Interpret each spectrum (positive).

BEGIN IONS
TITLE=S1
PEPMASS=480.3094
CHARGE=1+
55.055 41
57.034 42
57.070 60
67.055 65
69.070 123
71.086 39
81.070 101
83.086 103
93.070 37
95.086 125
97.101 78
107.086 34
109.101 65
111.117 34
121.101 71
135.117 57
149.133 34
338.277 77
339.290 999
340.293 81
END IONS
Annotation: lysophosphatidylethanolamine; LPE 18:1; C23H46NO7P; [M+H]+. Eluted at 464 s.
Assigned peaks: 55.055 C4H7+; 57.034 C3H5O+; 57.070 C4H9+; 67.055 C5H7+; 69.070 C5H9+; 81.070 C6H9+; 83.086 C6H11+; 95.086 C7H11+; 97.101 C7H13+; 109.101 C8H13+; 135.117 C10H15+; 339.290 C21H39O3+

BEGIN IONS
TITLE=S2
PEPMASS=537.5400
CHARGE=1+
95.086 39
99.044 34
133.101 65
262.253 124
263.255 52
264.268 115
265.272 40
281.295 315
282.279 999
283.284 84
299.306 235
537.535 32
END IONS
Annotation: No confident match or formula. Eluted at 436 s.

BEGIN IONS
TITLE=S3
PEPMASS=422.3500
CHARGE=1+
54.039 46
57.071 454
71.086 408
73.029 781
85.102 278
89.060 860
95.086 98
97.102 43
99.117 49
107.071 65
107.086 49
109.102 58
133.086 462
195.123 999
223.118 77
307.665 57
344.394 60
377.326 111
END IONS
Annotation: Ion C22H48NO6+, likely [M+NH4]+ of C22H44O6; structure open. Confidence 0.93. Eluted at 456 s.
Possible structures for C22H44O6 [M+NH4]+ (probability): CCCCCCCCCCCCCOCCOCCOCCOCCOC=O (in silico): 20%; other: 80%
Assigned peaks: 57.071 C4H9+; 71.086 C5H11+; 73.029 C3H5O2+; 85.102 C6H13+; 95.086 C7H11+; 97.102 C7H13+; 99.117 C7H15+; 107.071 C4H11O3+; 107.086 C8H11+; 109.102 C8H13+; 195.123 C8H19O5+; 223.118 C9H19O6+; 377.326 C21H45O5+ (loss of CH3NO)

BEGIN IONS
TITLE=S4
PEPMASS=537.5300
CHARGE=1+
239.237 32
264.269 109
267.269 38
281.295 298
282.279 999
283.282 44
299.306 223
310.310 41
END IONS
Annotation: No confident match or formula. Eluted at 458 s.

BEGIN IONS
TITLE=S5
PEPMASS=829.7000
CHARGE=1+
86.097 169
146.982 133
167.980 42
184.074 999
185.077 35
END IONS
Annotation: Unknown. Eluted at 462 s.

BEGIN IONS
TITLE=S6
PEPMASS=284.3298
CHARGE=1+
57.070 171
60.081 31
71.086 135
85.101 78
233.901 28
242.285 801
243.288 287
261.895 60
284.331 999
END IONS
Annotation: The ion is C19H42N+. Class: Organonitrogen compounds. Confidence 1.00. Eluted at 436 s.
Assigned peaks: 57.070 C4H9+; 71.086 C5H11+; 85.101 C6H13+; 242.285 C16H36N+ (loss of C3H6); 284.331 C19H42N+ precursor

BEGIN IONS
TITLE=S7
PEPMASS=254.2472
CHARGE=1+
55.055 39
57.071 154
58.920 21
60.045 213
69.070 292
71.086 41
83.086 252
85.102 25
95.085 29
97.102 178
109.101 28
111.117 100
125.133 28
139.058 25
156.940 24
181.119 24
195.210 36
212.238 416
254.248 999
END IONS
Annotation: The ion is C16H32NO+. Confidence 1.00. Eluted at 458 s.
Assigned peaks: 55.055 C4H7+; 57.071 C4H9+; 60.045 C2H6NO+; 69.070 C5H9+; 71.086 C5H11+; 83.086 C6H11+; 85.102 C6H13+; 95.085 C7H11+; 97.102 C7H13+; 109.101 C8H13+; 111.117 C8H15+; 125.133 C9H17+; 195.210 C14H27+ (loss of C2H5NO); 212.238 C14H30N+ (loss of C2H2O); 254.248 C16H32NO+ precursor

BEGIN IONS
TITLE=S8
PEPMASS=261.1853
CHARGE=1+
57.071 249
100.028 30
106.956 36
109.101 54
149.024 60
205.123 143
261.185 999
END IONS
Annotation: The ion is C17H25O2+. Confidence 0.99. Eluted at 525 s.
Possible structures for C17H24O2 [M+H]+ (probability): 1-(3,5-ditert-butyl-4-hydroxyphenyl)prop-2-en-1-one, C=CC(=O)c1cc(C(C)(C)C)c(O)c(C(C)(C)C)c1: 6%; 6,8-ditert-butyl-3,4-dihydrochromen-2-one, CC(C)(C)c1cc2c(c(C(C)(C)C)c1)OC(=O)CC2: 3%; CC(=O)c1cc(C(C)(C)C)c(C=O)c(C(C)(C)C)c1 (in silico): 3%; other: 88%
Assigned peaks: 57.071 C4H9+; 109.101 C8H13+; 205.123 C13H17O2+ (loss of C4H8); 261.185 C17H25O2+ precursor

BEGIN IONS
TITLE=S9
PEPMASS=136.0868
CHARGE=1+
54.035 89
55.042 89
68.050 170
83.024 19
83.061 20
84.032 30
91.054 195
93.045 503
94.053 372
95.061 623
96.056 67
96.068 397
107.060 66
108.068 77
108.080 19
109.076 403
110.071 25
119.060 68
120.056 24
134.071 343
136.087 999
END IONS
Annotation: The ion is C7H10N3+. Confidence 1.00. Eluted at 453 s.
Assigned peaks: 54.035 C3H4N+ (loss of C4H6N2); 68.050 C4H6N+ (loss of C3H4N2); 93.045 C5H5N2+ (loss of C2H5N); 94.053 C5H6N2+•; 95.061 C5H7N2+ (loss of C2H3N); 107.060 C6H7N2+ (loss of CH3N); 108.068 C6H8N2+•; 109.076 C6H9N2+ (loss of HCN); 119.060 C7H7N2+ (loss of NH3); 136.087 C7H10N3+ precursor

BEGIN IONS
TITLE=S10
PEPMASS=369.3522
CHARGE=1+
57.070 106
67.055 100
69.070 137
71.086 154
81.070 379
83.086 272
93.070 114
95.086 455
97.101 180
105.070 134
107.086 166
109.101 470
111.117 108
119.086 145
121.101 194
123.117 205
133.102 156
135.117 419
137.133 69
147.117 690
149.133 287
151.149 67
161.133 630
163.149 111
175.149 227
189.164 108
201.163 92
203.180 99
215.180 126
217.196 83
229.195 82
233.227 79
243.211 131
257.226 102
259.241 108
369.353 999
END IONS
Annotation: The ion is C27H45+. Class: Steroids and steroid derivatives. Confidence 1.00. Eluted at 444 s.
Assigned peaks: 57.070 C4H9+; 67.055 C5H7+; 69.070 C5H9+; 71.086 C5H11+; 81.070 C6H9+; 83.086 C6H11+; 93.070 C7H9+; 95.086 C7H11+; 97.101 C7H13+; 105.070 C8H9+; 107.086 C8H11+; 109.101 C8H13+; 111.117 C8H15+; 119.086 C9H11+; 123.117 C9H15+; 135.117 C10H15+; 137.133 C10H17+; 147.117 C11H15+; 149.133 C11H17+; 151.149 C11H19+; 161.133 C12H17+; 163.149 C12H19+; 175.149 C13H19+; 189.164 C14H21+; 201.163 C15H21+; 203.180 C15H23+; 215.180 C16H23+; 217.196 C16H25+; 229.195 C17H25+; 233.227 C17H29+; 243.211 C18H27+; 257.226 C19H29+; 259.241 C19H31+; 369.353 C27H45+ precursor

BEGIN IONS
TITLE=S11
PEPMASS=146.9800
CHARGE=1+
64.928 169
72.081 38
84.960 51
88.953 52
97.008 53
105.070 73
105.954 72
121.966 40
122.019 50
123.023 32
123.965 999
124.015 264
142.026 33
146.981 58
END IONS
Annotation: No confident match or formula. Eluted at 489 s.

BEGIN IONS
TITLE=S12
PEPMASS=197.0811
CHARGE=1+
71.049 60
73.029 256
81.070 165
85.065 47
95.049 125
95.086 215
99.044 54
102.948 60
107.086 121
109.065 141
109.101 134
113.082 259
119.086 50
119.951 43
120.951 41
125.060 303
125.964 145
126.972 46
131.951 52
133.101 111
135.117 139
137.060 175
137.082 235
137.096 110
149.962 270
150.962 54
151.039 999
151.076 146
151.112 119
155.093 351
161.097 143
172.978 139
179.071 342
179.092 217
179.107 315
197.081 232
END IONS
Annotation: Ion C10H13O4+, likely [M+H]+ of C10H12O4; structure open. Confidence 0.97. Eluted at 511 s.
Assigned peaks: 71.049 C4H7O+; 73.029 C3H5O2+; 81.070 C6H9+; 85.065 C5H9O+; 95.049 C6H7O+; 95.086 C7H11+; 99.044 C5H7O2+ (loss of C5H6O2); 107.086 C8H11+ (loss of C2H2O4); 109.065 C7H9O+ (loss of C3H4O3); 109.101 C8H13+ (loss of C2O4); 119.086 C9H11+ (loss of CH2O4); 125.060 C7H9O2+ (loss of C3H4O2); 137.060 C8H9O2+ (loss of C2H4O2); 151.039 C8H7O3+ (loss of C2H6O); 151.076 C9H11O2+ (loss of CH2O2); 179.071 C10H11O3+ (loss of H2O); 197.081 C10H13O4+ precursor

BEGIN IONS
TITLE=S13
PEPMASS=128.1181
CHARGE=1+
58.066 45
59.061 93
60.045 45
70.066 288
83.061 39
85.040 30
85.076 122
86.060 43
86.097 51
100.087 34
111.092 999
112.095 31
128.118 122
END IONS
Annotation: The ion is C6H14N3+. Confidence 1.00. Eluted at 457 s.
Possible structures for C6H13N3 [M+H]+ (probability): 2-(2-methyl-4,5-dihydroimidazol-1-yl)ethanamine, CC1=NCCN1CCN: 10%; other: 90%
Assigned peaks: 58.066 C3H8N+ (loss of C3H6N2); 59.061 C2H7N2+ (loss of C4H7N); 70.066 C4H8N+ (loss of C2H6N2); 85.076 C4H9N2+ (loss of C2H5N); 86.097 C5H12N+ (loss of CH2N2); 111.092 C6H11N2+ (loss of NH3); 128.118 C6H14N3+ precursor

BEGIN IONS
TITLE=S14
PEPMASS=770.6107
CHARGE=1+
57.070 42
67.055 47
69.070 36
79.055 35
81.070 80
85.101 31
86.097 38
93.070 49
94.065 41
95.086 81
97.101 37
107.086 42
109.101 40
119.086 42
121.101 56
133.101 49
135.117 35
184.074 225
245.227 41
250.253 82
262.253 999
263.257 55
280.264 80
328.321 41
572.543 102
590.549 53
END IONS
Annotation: Ion C44H84NO9+, likely [M+H]+ of C44H83NO9; structure open. Confidence 0.97. Eluted at 439 s.
Assigned peaks: 57.070 C4H9+; 67.055 C5H7+; 81.070 C6H9+; 93.070 C7H9+; 94.065 C6H8N+; 95.086 C7H11+; 107.086 C8H11+; 119.086 C9H11+; 184.074 C9H12O4+•; 245.227 C18H29+; 250.253 C17H32N+; 262.253 C18H32N+; 280.264 C18H34NO+; 328.321 C20H42NO2+; 572.543 C38H70NO2+; 590.549 C38H72NO3+

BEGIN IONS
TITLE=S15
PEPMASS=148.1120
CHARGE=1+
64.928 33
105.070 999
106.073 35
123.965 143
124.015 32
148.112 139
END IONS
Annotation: The ion is C10H14N+. Confidence 0.99. Eluted at 470 s.
Assigned peaks: 105.070 C8H9+ (loss of C2H5N); 148.112 C10H14N+ precursor

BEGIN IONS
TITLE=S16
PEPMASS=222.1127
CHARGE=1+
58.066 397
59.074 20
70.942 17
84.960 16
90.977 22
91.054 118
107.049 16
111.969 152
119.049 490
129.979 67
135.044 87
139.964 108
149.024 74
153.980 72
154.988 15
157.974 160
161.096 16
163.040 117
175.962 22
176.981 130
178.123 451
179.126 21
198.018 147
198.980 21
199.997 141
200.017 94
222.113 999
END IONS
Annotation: The ion is C12H16NO3+. Confidence 1.00. Eluted at 482 s.
Possible structures for C12H16NO3 [M]+ (probability): C[N+](C)(C)CC(=O)c1ccc(C(=O)O)cc1 (in silico): 10%; C[N+](C)(C)C(C(=O)O)C(=O)c1ccccc1 (in silico): 10%; other: 80%
Assigned peaks: 58.066 C3H8N+; 91.054 C7H7+; 119.049 C8H7O+; 135.044 C8H7O2+ (loss of C4H9NO); 149.024 C8H5O3+ (loss of C4H11N); 163.040 C9H7O3+ (loss of C3H9N); 178.123 C11H16NO+ (loss of CO2); 222.113 C12H16NO3+ precursor

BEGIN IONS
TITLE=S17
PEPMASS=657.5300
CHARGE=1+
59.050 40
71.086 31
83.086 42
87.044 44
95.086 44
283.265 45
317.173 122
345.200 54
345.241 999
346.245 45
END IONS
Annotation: No annotation. Eluted at 437 s.

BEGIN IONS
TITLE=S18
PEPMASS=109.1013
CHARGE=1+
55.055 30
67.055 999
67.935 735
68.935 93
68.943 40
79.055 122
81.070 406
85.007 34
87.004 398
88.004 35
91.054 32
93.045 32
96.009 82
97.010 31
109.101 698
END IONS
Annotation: The ion is C8H13+. Confidence 0.98. Eluted at 514 s.
Possible structures for C8H12 [M+H]+ (probability): 4-Vinylcyclohexene, C=CC1CC=CCC1: 6%; 1,3-Octadiene, C1=CCCCCC=C1: 4%; other: 90%
Assigned peaks: 67.055 C5H7+ (loss of C3H6); 79.055 C6H7+ (loss of C2H6); 81.070 C6H9+ (loss of C2H4); 109.101 C8H13+ precursor

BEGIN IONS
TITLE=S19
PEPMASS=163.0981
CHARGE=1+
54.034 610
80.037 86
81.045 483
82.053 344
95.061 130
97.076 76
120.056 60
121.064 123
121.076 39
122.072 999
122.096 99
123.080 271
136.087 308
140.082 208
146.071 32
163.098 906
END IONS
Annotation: The ion is C8H11N4+. Confidence 1.00. Eluted at 451 s.
Assigned peaks: 54.034 C3H4N+; 81.045 C4H5N2+ (loss of C4H6N2); 95.061 C5H7N2+ (loss of C3H4N2); 97.076 C5H9N2+ (loss of C3H2N2); 120.056 C6H6N3+ (loss of C2H5N); 121.064 C6H7N3+•; 122.072 C6H8N3+ (loss of C2H3N); 136.087 C7H10N3+ (loss of HCN); 163.098 C8H11N4+ precursor

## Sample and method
Organism: Homo sapiens
Acquired on: Q Exactive
Material: vagina
Method: C18 positive ESI, Q Exactive
Extract: ethanol-water (9:1)
Clinical group: healthy
Study: Amerindians UrbanizationGradient
Repository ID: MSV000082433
